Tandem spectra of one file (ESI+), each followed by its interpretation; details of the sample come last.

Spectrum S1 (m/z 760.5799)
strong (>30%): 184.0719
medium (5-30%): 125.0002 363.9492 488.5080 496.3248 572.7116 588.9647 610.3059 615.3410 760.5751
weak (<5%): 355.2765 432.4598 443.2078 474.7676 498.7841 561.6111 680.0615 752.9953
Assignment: [M+H]+ of PC 34:1, C42H82NO8P (rule-based lipid annotation). Retention time: 11.9 min.
Annotated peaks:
- m/z 125.0002 C2H6O4P+
- m/z 184.0719 C9H12O4+•
- m/z 432.4598 C30H58N+

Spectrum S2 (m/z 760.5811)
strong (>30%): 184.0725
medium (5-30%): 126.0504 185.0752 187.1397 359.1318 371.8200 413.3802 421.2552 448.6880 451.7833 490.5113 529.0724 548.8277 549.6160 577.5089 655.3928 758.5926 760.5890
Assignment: Fragments are those of a phosphatidylcholine. Mass fits PC 34:1, C42H82NO8P, as [M+H]+. Sum composition; the individual chains are not resolved. Retention time: 12.0 min.
Annotated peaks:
- m/z 184.0725 C5H15NO4P+
- m/z 413.3802 C29H49O+
- m/z 760.5890 C42H83NO8P+ precursor

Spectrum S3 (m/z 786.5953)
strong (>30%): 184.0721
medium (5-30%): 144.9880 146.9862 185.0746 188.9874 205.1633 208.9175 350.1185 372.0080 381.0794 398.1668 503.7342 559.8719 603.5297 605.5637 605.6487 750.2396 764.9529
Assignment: Composition C44H85NO8P+; not identified further. Likely class: Glycerophospholipids. Retention time: 12.0 min.
Annotated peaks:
- m/z 184.0721 C5H15NO4P+

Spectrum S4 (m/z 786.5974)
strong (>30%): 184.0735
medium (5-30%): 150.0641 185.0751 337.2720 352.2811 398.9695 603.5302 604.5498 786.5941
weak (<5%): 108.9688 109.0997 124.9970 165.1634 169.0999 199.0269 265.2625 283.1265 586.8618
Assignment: [M+H]+ of PC 36:2, C44H84NO8P (rule-based lipid annotation). Sum composition; the individual chains are not resolved. Retention time: 12.0 min.
Annotated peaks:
- m/z 108.9688 CH2O4P+
- m/z 165.1634 C12H21+
- m/z 169.0999 C6H18O3P+
- m/z 184.0735 C5H15NO4P+
- m/z 337.2720 C21H37O3+
- m/z 786.5941 C44H85NO8P+ precursor

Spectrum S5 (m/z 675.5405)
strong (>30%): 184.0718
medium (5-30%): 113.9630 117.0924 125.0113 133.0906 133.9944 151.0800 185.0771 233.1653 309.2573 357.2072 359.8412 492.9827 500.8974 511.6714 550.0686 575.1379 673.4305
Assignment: [M+H]+ of SM 32:1;O2, C37H75N2O6P (rule-based lipid annotation). Sum composition; the individual chains are not resolved. Retention time: 12.0 min.

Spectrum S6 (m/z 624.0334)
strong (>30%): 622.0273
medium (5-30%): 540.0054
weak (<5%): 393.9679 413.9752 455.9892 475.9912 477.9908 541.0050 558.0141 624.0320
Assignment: Unassigned. Retention time: 12.1 min.

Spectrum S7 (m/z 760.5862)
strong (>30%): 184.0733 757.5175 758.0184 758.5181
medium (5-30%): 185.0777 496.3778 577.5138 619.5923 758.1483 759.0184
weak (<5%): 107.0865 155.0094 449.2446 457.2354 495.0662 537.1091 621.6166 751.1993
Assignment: phosphatidylcholine; PC 34:1; C42H82NO8P; [M+H]+. Retention time: 12.4 min.
Annotated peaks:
- m/z 107.0865 C8H11+
- m/z 155.0094 C3H8O5P+
- m/z 184.0733 C5H15NO4P+
- m/z 496.3778 C25H55NO6P+
- m/z 621.6166 C41H81O3+

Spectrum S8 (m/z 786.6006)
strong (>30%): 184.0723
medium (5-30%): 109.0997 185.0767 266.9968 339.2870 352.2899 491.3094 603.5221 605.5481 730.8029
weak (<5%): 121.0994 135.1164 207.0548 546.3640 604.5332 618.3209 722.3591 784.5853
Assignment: [M+H]+ of PC 36:2, C44H84NO8P (rule-based lipid annotation). Retention time: 12.6 min.
Annotated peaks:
- m/z 135.1164 C10H15+
- m/z 184.0723 C5H15NO4P+
- m/z 604.5332 C38H70NO4+
- m/z 605.5481 C39H73O4+

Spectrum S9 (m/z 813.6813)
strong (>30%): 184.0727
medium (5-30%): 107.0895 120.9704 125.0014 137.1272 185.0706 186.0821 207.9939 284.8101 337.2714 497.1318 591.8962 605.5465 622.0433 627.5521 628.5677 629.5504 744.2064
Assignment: SM 42:2;O2, C47H93N2O6P, [M+H]+; sphingomyelin by its class-specific fragments. Sum composition; the individual chains are not resolved. Retention time: 12.6 min.
Annotated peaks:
- m/z 184.0727 C5H15NO4P+
- m/z 185.0706 C11H9N2O+

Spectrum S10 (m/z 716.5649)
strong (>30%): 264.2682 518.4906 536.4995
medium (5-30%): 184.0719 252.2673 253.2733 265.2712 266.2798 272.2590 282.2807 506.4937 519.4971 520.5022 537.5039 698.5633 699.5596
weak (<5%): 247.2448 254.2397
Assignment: C40H78NO9+; most likely C40H77NO9 as [M+H]+. No structure assigned. Likely class: Sphingolipids. Retention time: 12.6 min.
Annotated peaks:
- m/z 184.0719 C9H12O4+•
- m/z 252.2673 C17H34N+
- m/z 264.2682 C18H34N+
- m/z 272.2590 C16H34NO2+
- m/z 282.2807 C18H36NO+
- m/z 506.4937 C33H64NO2+
- m/z 518.4906 C34H64NO2+
- m/z 536.4995 C38H64O+•

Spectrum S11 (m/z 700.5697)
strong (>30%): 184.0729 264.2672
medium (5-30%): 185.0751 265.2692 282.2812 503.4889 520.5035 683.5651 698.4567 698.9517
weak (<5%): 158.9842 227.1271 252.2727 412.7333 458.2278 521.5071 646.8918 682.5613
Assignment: Lipid: HexCer 18:1;O2/16:0 (C40H77NO8, [M+H]+). Double-bond positions are not determined. Retention time: 12.9 min.
Annotated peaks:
- m/z 264.2672 C18H34N+
- m/z 282.2812 C18H36NO+

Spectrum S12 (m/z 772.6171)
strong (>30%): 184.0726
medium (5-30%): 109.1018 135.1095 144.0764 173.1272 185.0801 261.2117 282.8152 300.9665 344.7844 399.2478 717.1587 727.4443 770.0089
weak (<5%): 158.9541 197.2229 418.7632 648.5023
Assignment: ether phosphatidylcholine; PC O-36:2; C44H86NO7P; [M+H]+. Retention time: 13.1 min.
Annotated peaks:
- m/z 109.1018 C8H13+
- m/z 184.0726 C5H15NO4P+
- m/z 185.0801 C9H13O4+

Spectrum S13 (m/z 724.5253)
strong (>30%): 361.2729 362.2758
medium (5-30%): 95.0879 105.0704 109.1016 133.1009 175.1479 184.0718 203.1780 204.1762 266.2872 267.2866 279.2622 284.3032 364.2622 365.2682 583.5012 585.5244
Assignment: Composition C41H75NO7P+; not identified further. Likely class: Glycerophospholipids. Retention time: 13.3 min.
Annotated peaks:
- m/z 105.0704 C8H9+
- m/z 109.1016 C8H13+
- m/z 133.1009 C10H13+
- m/z 175.1479 C13H19+
- m/z 184.0718 C9H12O4+•
- m/z 204.1762 C14H22N+
- m/z 361.2729 C23H37O3+
- m/z 585.5244 C39H69O3+

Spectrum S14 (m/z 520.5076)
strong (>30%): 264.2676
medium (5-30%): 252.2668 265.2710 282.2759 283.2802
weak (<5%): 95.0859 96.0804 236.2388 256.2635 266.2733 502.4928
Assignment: [M+H-H2O]+ of Cer 18:1;O2/16:0, C34H67NO3 (rule-based lipid annotation). Retention time: 13.7 min.
Annotated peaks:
- m/z 256.2635 C16H34NO+
- m/z 264.2676 C18H34N+

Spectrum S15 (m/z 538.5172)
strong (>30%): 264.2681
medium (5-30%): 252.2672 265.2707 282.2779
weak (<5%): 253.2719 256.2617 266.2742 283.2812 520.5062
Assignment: Lipid: Cer 18:1;O2/16:0 (C34H67NO3, [M+H]+). Retention time: 13.7 min.
Annotated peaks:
- m/z 252.2672 C17H34N+
- m/z 264.2681 C18H34N+
- m/z 282.2779 C18H36NO+

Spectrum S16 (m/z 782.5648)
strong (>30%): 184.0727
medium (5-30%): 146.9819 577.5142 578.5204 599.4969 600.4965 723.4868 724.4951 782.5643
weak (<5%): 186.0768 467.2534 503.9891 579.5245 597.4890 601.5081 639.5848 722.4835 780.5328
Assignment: Composition C42H82NNaO8P+; not identified further. Retention time: 13.9 min.
Annotated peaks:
- m/z 146.9819 C2H5NaO4P+
- m/z 467.2534 C23H41NaO6P+
- m/z 600.4965 C36H67NNaO4+
- m/z 724.4951 C38H72NNaO8P+ (loss of C4H10)
- m/z 782.5643 C42H82NNaO8P+ precursor

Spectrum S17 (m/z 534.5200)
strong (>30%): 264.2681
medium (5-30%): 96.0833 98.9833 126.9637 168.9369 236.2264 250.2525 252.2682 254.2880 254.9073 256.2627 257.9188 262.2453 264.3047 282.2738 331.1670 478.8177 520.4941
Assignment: Level 3: Cer 18:1;O2/17:0 | C35H69NO3 | [M+H-H2O]+. Double-bond positions are not determined. Retention time: 13.9 min.
Annotated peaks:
- m/z 250.2525 C17H32N+
- m/z 252.2682 C17H34N+
- m/z 256.2627 C16H34NO+
- m/z 264.2681 C18H34N+

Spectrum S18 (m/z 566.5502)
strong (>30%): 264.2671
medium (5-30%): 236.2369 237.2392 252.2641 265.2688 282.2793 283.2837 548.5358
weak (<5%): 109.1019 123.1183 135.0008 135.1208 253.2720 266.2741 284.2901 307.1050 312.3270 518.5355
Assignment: Level 3: Cer 18:1;O2/18:0 | C36H71NO3 | [M+H]+. Double-bond positions are not determined. Retention time: 14.1 min.
Annotated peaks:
- m/z 236.2369 C16H30N+
- m/z 264.2671 C18H34N+
- m/z 282.2793 C18H36NO+

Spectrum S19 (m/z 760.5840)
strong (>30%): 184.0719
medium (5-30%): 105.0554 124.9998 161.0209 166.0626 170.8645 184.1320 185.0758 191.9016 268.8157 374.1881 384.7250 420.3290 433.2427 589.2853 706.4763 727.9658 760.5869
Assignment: [M+H]+ of PC 34:1, C42H82NO8P (rule-based lipid annotation). Only the total of carbons and double bonds is known. Retention time: 14.4 min.
Annotated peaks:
- m/z 105.0554 C4H9O3+
- m/z 124.9998 C2H6O4P+
- m/z 161.0209 C2H10O6P+
- m/z 166.0626 C5H13NO3P+
- m/z 184.0719 C9H12O4+•
- m/z 184.1320 C10H18NO2+
- m/z 760.5869 C42H83NO8P+ precursor

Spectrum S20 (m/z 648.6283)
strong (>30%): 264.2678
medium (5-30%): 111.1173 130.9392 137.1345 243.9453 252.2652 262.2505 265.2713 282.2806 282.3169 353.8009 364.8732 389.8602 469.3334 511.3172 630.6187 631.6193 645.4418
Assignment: Lipid: Cer 18:1;O2/24:1 (C42H81NO3, [M+H]+). Double-bond positions are not determined. Retention time: 14.9 min.
Annotated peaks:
- m/z 111.1173 C8H15+
- m/z 264.2678 C18H34N+
- m/z 282.2806 C18H36NO+
- m/z 282.3169 C19H40N+
- m/z 630.6187 C42H80NO2+ (loss of H2O)

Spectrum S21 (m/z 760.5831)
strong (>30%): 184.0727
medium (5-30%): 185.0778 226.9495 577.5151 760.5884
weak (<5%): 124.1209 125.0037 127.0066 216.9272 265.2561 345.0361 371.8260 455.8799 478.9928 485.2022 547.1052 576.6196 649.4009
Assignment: Fragments are those of a phosphatidylcholine. Mass fits PC 34:1, C42H82NO8P, as [M+H]+. Only the total of carbons and double bonds is known. Retention time: 16.2 min.
Annotated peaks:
- m/z 184.0727 C5H15NO4P+
- m/z 760.5884 C42H83NO8P+ precursor

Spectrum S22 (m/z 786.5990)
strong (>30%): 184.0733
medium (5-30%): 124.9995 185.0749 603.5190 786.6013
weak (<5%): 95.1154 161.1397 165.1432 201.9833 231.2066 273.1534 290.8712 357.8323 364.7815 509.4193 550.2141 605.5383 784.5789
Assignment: PC 36:2, C44H84NO8P, [M+H]+; phosphatidylcholine by its class-specific fragments. Retention time: 16.3 min.
Annotated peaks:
- m/z 124.9995 C2H6O4P+
- m/z 184.0733 C5H15NO4P+
- m/z 786.6013 C44H85NO8P+ precursor

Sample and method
Sample origin: Homo sapiens
Acquired on: maXis
Study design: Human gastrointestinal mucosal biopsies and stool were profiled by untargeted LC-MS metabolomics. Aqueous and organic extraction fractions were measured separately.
Method: aqueous extract, maXis
Material: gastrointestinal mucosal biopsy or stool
Project: Human dataset
